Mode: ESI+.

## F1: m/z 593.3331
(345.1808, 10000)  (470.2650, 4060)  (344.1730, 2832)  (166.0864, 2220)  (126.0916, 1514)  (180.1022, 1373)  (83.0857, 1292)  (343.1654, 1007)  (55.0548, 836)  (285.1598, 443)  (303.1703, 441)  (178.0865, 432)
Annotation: Likely formula C33H44N4O6 ([M+H]+, ion C33H45N4O6+). (p = 0.96). tR 3.5 min.
Annotated peaks: 470.2650: C26H36N3O5+; 345.1808: C19H25N2O4+; 344.1730: C19H24N2O4+•; 343.1654: C19H23N2O4+; 303.1703: C17H23N2O3+; 285.1598: C17H21N2O2+; 180.1022: C10H14NO2+; 178.0865: C10H12NO2+; 166.0864: C9H12NO2+; 126.0916: C7H12NO+; 83.0857: C6H11+; 55.0548: C4H7+
Candidates for C33H44N4O6 [M+H]+, with the chance of each: Urobilinogen, CCC1=C(C)C(Cc2[nH]c(Cc3[nH]c(CC4NC(=O)C(C)=C4CC)c(C)c3CCC(=O)O)c(CCC(=O)O)c2C)NC1=O 0.47; something else 0.53

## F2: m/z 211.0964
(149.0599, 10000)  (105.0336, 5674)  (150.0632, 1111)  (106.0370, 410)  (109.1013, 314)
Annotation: Likely formula C11H14O4 ([M+H]+, ion C11H15O4+). (p = 0.99). tR 3.5 min.
Annotated peaks: 149.0599: C9H9O2+ (loss of C2H6O2); 105.0336: C7H5O+
Candidates for C11H14O4 [M+H]+, with the chance of each: 2-(2-Hydroxyethoxy)ethyl benzoate, O=C(OCCOCCO)c1ccccc1 0.60; something else 0.40

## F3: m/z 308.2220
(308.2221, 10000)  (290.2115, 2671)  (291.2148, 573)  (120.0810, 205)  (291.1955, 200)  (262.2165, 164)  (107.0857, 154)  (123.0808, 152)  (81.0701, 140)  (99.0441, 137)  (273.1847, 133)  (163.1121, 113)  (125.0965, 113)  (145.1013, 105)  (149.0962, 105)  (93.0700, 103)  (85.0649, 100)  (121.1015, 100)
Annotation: Composition C18H30NO3+; not identified further. (p = 1.00). tR 3.5 min.
Annotated peaks: 308.2221: precursor; 291.1955: C18H27O3+ (loss of NH3); 290.2115: C18H28NO2+ (loss of H2O); 273.1847: C18H25O2+ (loss of H2O + NH3); 262.2165: C17H28NO+ (loss of CH2O2); 163.1121: C11H15O+; 125.0965: C8H13O+; 123.0808: C8H11O+; 120.0810: C8H10N+; 107.0857: C8H11+; 99.0441: C5H7O2+; 81.0701: C6H9+

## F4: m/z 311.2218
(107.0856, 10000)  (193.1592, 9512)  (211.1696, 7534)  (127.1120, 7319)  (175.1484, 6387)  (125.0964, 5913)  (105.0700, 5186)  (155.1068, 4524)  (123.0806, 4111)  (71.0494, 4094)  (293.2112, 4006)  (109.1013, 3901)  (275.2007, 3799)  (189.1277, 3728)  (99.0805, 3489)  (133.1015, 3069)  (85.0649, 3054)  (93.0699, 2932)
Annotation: Composition C18H31O4+; not identified further. (p = 1.00). tR 3.5 min.
Annotated peaks: 293.2112: C18H29O3+ (loss of H2O); 275.2007: C18H27O2+ (loss of 2 H2O); 211.1696: C13H23O2+; 193.1592: C13H21O+; 175.1484: C13H19+; 155.1068: C9H15O2+; 133.1015: C10H13+; 127.1120: C8H15O+; 125.0964: C8H13O+; 123.0806: C8H11O+; 109.1013: C8H13+; 107.0856: C8H11+; 105.0700: C8H9+; 99.0805: C6H11O+; 93.0699: C7H9+; 85.0649: C5H9O+; 71.0494: C4H7O+

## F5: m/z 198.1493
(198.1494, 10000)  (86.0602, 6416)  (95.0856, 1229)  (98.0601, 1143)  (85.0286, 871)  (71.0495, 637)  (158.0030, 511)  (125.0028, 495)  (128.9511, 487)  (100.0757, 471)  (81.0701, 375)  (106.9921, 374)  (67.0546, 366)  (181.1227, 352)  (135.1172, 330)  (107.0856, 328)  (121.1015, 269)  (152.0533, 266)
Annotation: Composition C11H20NO2+; not identified further. (p = 0.99). tR 3.5 min.
Annotated peaks: 198.1494: precursor; 181.1227: C11H17O2+ (loss of NH3); 135.1172: C10H15+ (loss of CH5NO2); 121.1015: C9H13+ (loss of C2H7NO2); 107.0856: C8H11+ (loss of C3H9NO2); 100.0757: C5H10NO+ (loss of C6H10O); 98.0601: C5H8NO+; 95.0856: C7H11+; 86.0602: C4H8NO+; 85.0286: C4H5O2+; 81.0701: C6H9+; 71.0495: C4H7O+; 67.0546: C5H7+

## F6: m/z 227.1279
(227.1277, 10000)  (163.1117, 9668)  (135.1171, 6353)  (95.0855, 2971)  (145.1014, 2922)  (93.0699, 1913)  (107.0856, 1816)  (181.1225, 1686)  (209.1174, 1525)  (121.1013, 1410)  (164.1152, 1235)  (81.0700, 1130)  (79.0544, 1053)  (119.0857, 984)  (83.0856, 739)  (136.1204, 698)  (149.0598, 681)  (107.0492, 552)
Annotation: Level 3: related to the [M+H]+ ion of Dodecanedioic acid, O=C(O)CCCCCCCCCCC(=O)O, with -H4 (-4.0313 Da). (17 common, 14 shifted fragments) Formula C12H18O4, [M+H]+. The link is tentative. tR 3.6 min.
Annotated peaks: 227.1277: precursor; 209.1174: C12H17O3+ (loss of H2O); 181.1225: C11H17O2+ (loss of CH2O2); 163.1117: C11H15O+ (loss of CH2O2 + H2O); 145.1014: C11H13+ (loss of CH6O4); 135.1171: C10H15+ (loss of C2H4O4); 121.1013: C9H13+; 119.0857: C9H11+; 107.0856: C8H11+; 107.0492: C7H7O+; 95.0855: C7H11+; 93.0699: C7H9+; 83.0856: C6H11+; 81.0700: C6H9+; 79.0544: C6H7+

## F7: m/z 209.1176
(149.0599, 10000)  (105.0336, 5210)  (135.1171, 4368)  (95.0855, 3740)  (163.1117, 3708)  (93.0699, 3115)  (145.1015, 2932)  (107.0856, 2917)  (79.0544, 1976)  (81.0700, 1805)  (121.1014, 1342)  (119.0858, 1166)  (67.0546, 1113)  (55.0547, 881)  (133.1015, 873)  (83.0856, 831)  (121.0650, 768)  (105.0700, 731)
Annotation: Composition C12H17O3+; not identified further. (p = 1.00). tR 3.6 min.
Annotated peaks: 163.1117: C11H15O+ (loss of CH2O2); 149.0599: C9H9O2+ (loss of C3H8O); 145.1015: C11H13+ (loss of CH2O2 + H2O); 135.1171: C10H15+ (loss of C2H2O3); 133.1015: C10H13+ (loss of C2H4O3); 121.1014: C9H13+ (loss of C3H4O3); 121.0650: C8H9O+ (loss of C4H8O2); 119.0858: C9H11+ (loss of C3H6O3); 107.0856: C8H11+; 105.0700: C8H9+; 105.0336: C7H5O+; 95.0855: C7H11+; 93.0699: C7H9+; 83.0856: C6H11+; 81.0700: C6H9+; 79.0544: C6H7+; 67.0546: C5H7+; 55.0547: C4H7+

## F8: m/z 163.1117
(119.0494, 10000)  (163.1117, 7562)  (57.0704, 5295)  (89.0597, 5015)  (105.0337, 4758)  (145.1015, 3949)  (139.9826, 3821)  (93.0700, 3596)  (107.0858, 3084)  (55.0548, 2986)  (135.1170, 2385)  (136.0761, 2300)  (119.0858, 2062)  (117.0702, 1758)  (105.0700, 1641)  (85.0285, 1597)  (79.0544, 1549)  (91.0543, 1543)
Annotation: Composition C11H15O+; not identified further. (p = 1.00). tR 3.6 min.
Annotated peaks: 163.1117: precursor; 145.1015: C11H13+ (loss of H2O); 135.1170: C10H15+ (loss of CO); 119.0858: C9H11+ (loss of C2H4O); 119.0494: C8H7O+ (loss of C3H8); 117.0702: C9H9+ (loss of C2H6O); 107.0858: C8H11+ (loss of C3H4O); 105.0700: C8H9+ (loss of C3H6O); 105.0337: C7H5O+ (loss of C4H10); 93.0700: C7H9+ (loss of C4H6O); 91.0543: C7H7+ (loss of C4H8O); 79.0544: C6H7+ (loss of C5H8O); 57.0704: C4H9+; 55.0548: C4H7+

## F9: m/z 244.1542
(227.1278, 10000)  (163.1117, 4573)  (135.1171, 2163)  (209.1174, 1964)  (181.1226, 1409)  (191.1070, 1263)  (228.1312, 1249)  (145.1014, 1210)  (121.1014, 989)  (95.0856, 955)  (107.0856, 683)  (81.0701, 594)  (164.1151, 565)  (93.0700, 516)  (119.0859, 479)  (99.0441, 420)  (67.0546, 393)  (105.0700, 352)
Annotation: Composition C12H22NO4+; not identified further. (p = 1.00). tR 3.6 min.
Annotated peaks: 227.1278: C12H19O4+ (loss of NH3); 209.1174: C12H17O3+ (loss of H2O + NH3); 191.1070: C12H15O2+ (loss of 2 H2O + NH3); 181.1226: C11H17O2+ (loss of CH5NO2); 163.1117: C11H15O+ (loss of CH7NO3); 145.1014: C11H13+ (loss of CH9NO4); 135.1171: C10H15+; 121.1014: C9H13+; 119.0859: C9H11+; 107.0856: C8H11+; 99.0441: C5H7O2+; 95.0856: C7H11+; 93.0700: C7H9+; 81.0701: C6H9+

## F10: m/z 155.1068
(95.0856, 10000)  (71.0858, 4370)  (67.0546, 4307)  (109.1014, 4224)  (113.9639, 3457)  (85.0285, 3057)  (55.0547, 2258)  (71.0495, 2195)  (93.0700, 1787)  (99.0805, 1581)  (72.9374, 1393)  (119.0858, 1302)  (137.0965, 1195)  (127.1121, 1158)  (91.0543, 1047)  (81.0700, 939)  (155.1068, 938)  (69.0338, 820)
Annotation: Composition C9H15O2+; not identified further. (p = 1.00). tR 3.6 min.
Annotated peaks: 155.1068: precursor; 137.0965: C9H13O+ (loss of H2O); 127.1121: C8H15O+ (loss of CO); 119.0858: C9H11+ (loss of 2 H2O); 109.1014: C8H13+ (loss of CH2O2); 99.0805: C6H11O+ (loss of C3H4O); 95.0856: C7H11+ (loss of C2H4O2); 93.0700: C7H9+ (loss of C2H6O2); 91.0543: C7H7+ (loss of C2H8O2); 85.0285: C4H5O2+ (loss of C5H10); 81.0700: C6H9+ (loss of C3H6O2); 71.0858: C5H11+ (loss of C4H4O2); 71.0495: C4H7O+ (loss of C5H8O); 69.0338: C4H5O+ (loss of C5H10O); 67.0546: C5H7+ (loss of C4H8O2); 55.0547: C4H7+

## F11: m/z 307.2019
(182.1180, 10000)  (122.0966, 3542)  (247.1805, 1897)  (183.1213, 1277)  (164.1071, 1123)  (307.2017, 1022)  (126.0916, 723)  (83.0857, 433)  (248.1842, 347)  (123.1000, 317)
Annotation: Best ion formula, uncertain: C17H27N2O3+. (p = 0.51). tR 3.7 min.
Annotated peaks: 307.2017: precursor; 247.1805: C15H23N2O+ (loss of C2H4O2); 182.1180: C10H16NO2+; 164.1071: C10H14NO+; 126.0916: C7H12NO+; 122.0966: C8H12N+; 83.0857: C6H11+

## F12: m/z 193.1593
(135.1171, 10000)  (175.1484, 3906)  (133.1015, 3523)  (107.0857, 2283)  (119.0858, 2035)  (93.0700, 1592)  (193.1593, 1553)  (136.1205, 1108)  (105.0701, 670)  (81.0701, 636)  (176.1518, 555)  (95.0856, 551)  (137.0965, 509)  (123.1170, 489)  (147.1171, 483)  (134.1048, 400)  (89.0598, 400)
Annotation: Likely formula C13H20O ([M+H]+, ion C13H21O+). (p = 0.80). tR 3.7 min.
Annotated peaks: 193.1593: precursor; 175.1484: C13H19+ (loss of H2O); 147.1171: C11H15+ (loss of C2H6O); 137.0965: C9H13O+ (loss of C4H8); 135.1171: C10H15+ (loss of C3H6O); 133.1015: C10H13+ (loss of C3H8O); 123.1170: C9H15+ (loss of C4H6O); 119.0858: C9H11+ (loss of C4H10O); 107.0857: C8H11+ (loss of C5H10O); 105.0701: C8H9+ (loss of C5H12O); 95.0856: C7H11+ (loss of C6H10O); 93.0700: C7H9+; 81.0701: C6H9+
Candidates for C13H20O [M+H]+, with the chance of each: Ionone, CC(=O)C=CC1C(C)=CCCC1(C)C 0.05; 1-(3-methyl-6-prop-1-en-2-ylcyclohex-2-en-1-yl)propan-2-one, C=C(C)C1CCC(C)=CC1CC(C)=O 0.05; pseudoionone, CC(=O)C=CC=C(C)CCC=C(C)C 0.04; something else 0.86

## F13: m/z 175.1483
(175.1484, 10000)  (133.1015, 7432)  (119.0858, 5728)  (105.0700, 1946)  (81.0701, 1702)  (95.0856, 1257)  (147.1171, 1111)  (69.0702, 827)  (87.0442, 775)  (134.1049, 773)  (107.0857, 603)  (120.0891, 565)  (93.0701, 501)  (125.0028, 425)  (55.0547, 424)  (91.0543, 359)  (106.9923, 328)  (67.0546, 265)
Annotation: Composition C13H19+; not identified further. (p = 1.00). tR 3.7 min.
Annotated peaks: 175.1484: precursor; 147.1171: C11H15+ (loss of C2H4); 133.1015: C10H13+ (loss of C3H6); 119.0858: C9H11+ (loss of C4H8); 107.0857: C8H11+ (loss of C5H8); 105.0700: C8H9+ (loss of C5H10); 95.0856: C7H11+ (loss of C6H8); 93.0701: C7H9+ (loss of C6H10); 91.0543: C7H7+ (loss of C6H12); 81.0701: C6H9+ (loss of C7H10); 69.0702: C5H9+; 55.0547: C4H7+

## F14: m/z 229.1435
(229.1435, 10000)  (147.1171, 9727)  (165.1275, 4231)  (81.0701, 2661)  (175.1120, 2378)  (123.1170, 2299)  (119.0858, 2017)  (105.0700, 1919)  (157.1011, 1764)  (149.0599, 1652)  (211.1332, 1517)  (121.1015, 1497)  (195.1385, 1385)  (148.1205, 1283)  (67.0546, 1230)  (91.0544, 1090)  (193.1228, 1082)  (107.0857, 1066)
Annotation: Level 3: C12H20O4 | [M+H]+ | FA 12:2;O2 or isomer. Only the carbons, unsaturation and extra oxygens of the chain are known. tR 3.7 min.
Annotated peaks: 229.1435: precursor; 193.1228: C12H17O2+ (loss of 2 H2O); 175.1120: C12H15O+ (loss of 3 H2O); 165.1275: C11H17O+ (loss of CH2O2 + H2O); 157.1011: C12H13+ (loss of H8O4); 147.1171: C11H15+ (loss of CH6O4); 123.1170: C9H15+; 121.1015: C9H13+; 119.0858: C9H11+; 107.0857: C8H11+; 105.0700: C8H9+; 91.0544: C7H7+; 81.0701: C6H9+; 67.0546: C5H7+

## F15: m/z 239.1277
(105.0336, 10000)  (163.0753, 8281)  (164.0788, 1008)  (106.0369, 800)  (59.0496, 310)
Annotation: Likely formula C13H18O4 ([M+H]+, ion C13H19O4+). (p = 0.96). tR 3.7 min.
Annotated peaks: 163.0753: C10H11O2+ (loss of C3H8O2); 105.0336: C7H5O+

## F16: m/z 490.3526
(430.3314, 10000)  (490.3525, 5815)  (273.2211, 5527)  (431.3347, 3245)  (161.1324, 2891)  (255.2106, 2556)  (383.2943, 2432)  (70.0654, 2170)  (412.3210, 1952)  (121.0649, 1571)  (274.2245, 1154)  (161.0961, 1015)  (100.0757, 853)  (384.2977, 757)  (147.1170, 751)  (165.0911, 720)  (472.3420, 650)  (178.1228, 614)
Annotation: Likely formula C29H47NO5 ([M+H]+, ion C29H48NO5+). Class: Steroids and steroid derivatives. (p = 0.93). tR 3.8 min.
Annotated peaks: 490.3525: precursor; 472.3420: C29H46NO4+ (loss of H2O); 430.3314: C27H44NO3+ (loss of C2H4O2); 412.3210: C27H42NO2+ (loss of C2H6O3); 383.2943: C26H39O2+; 273.2211: C19H29O+; 255.2106: C19H27+; 178.1228: C11H16NO+; 165.0911: C10H13O2+; 161.1324: C12H17+; 161.0961: C11H13O+; 147.1170: C11H15+; 121.0649: C8H9O+; 100.0757: C5H10NO+; 70.0654: C4H8N+
Candidates for C29H47NO5 [M+H]+, with the chance of each: CC(=O)OC1CC(CO)CNC12OC1CC3C4CCC5CC(O)CCC5(C)C4CCC3(C)C1C2C (in silico) 0.15; CC(=O)OC1CCC2(C)C(CCC3C2CCC2(C)C3CC3OC4(NCC(CO)CC4O)C(C)C32)C1 (in silico) 0.03; something else 0.82

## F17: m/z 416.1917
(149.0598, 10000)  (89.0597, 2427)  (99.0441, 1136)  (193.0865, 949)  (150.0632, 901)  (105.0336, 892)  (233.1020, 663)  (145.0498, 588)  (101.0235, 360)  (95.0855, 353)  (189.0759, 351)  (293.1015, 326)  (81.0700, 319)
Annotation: Likely formula C19H26O9 ([M+NH4]+, ion C19H30NO9+). Class: Benzene and substituted derivatives. (p = 0.96). tR 3.8 min.
Annotated peaks: 233.1020: C10H17O6+; 193.0865: C11H13O3+; 149.0598: C9H9O2+; 145.0498: C6H9O4+; 105.0336: C7H5O+; 99.0441: C5H7O2+; 89.0597: C4H9O2+
Candidates for C19H26O9 [M+NH4]+, with the chance of each: O=C(CCC(=O)OCCOCCOC(=O)c1ccccc1)OCCOCCO (in silico) 0.21; something else 0.79

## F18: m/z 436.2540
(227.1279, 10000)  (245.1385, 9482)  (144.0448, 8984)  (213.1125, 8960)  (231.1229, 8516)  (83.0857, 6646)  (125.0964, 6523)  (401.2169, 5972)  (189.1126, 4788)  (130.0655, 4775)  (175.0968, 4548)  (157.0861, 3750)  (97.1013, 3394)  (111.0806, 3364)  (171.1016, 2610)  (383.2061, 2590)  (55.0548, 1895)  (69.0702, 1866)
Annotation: Composition C20H38NO9+; not identified further. (p = 0.98). tR 3.8 min.
Annotated peaks: 401.2169: C20H33O8+ (loss of H2O + NH3); 383.2061: C20H31O7+ (loss of 2 H2O + NH3); 245.1385: C12H21O5+; 231.1229: C11H19O5+; 227.1279: C12H19O4+; 213.1125: C11H17O4+; 189.1126: C9H17O4+; 175.0968: C8H15O4+; 171.1016: C9H15O3+; 157.0861: C8H13O3+; 125.0964: C8H13O+; 111.0806: C7H11O+; 97.1013: C7H13+; 83.0857: C6H11+; 69.0702: C5H9+; 55.0548: C4H7+

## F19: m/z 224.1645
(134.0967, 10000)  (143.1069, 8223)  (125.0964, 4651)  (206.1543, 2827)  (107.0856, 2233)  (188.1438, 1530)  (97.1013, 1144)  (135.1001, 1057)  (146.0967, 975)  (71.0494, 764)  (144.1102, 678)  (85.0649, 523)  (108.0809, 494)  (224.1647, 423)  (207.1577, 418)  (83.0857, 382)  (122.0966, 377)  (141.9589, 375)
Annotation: Composition C13H22NO2+; not identified further. (p = 1.00). tR 3.8 min.
Annotated peaks: 224.1647: precursor; 206.1543: C13H20NO+ (loss of H2O); 188.1438: C13H18N+ (loss of 2 H2O); 146.0967: C10H12N+ (loss of C3H10O2); 143.1069: C8H15O2+ (loss of C5H7N); 134.0967: C9H12N+ (loss of C4H10O2); 125.0964: C8H13O+ (loss of C5H9NO); 108.0809: C7H10N+; 107.0856: C8H11+; 97.1013: C7H13+; 85.0649: C5H9O+; 71.0494: C4H7O+

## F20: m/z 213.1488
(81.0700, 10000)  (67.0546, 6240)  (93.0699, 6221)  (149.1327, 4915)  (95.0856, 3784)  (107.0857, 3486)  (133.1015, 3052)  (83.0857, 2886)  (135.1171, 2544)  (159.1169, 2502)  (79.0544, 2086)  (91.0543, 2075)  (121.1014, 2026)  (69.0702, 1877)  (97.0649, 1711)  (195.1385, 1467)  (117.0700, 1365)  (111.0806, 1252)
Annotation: Composition C12H21O3+; not identified further. (p = 1.00). tR 3.8 min.
Annotated peaks: 195.1385: C12H19O2+ (loss of H2O); 159.1169: C12H15+ (loss of 3 H2O); 149.1327: C11H17+ (loss of CH2O2 + H2O); 135.1171: C10H15+ (loss of C2H6O3); 133.1015: C10H13+ (loss of C2H8O3); 121.1014: C9H13+ (loss of C3H8O3); 117.0700: C9H9+ (loss of C3H12O3); 111.0806: C7H11O+; 107.0857: C8H11+; 97.0649: C6H9O+; 95.0856: C7H11+; 93.0699: C7H9+; 91.0543: C7H7+; 83.0857: C6H11+; 81.0700: C6H9+; 79.0544: C6H7+; 69.0702: C5H9+; 67.0546: C5H7+

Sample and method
Species: Homo sapiens
Acquired on: Q Exactive
Study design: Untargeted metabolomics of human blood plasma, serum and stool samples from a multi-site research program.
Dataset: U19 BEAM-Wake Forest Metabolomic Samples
Keywords: Serum, Plasma, Fecal
MassIVE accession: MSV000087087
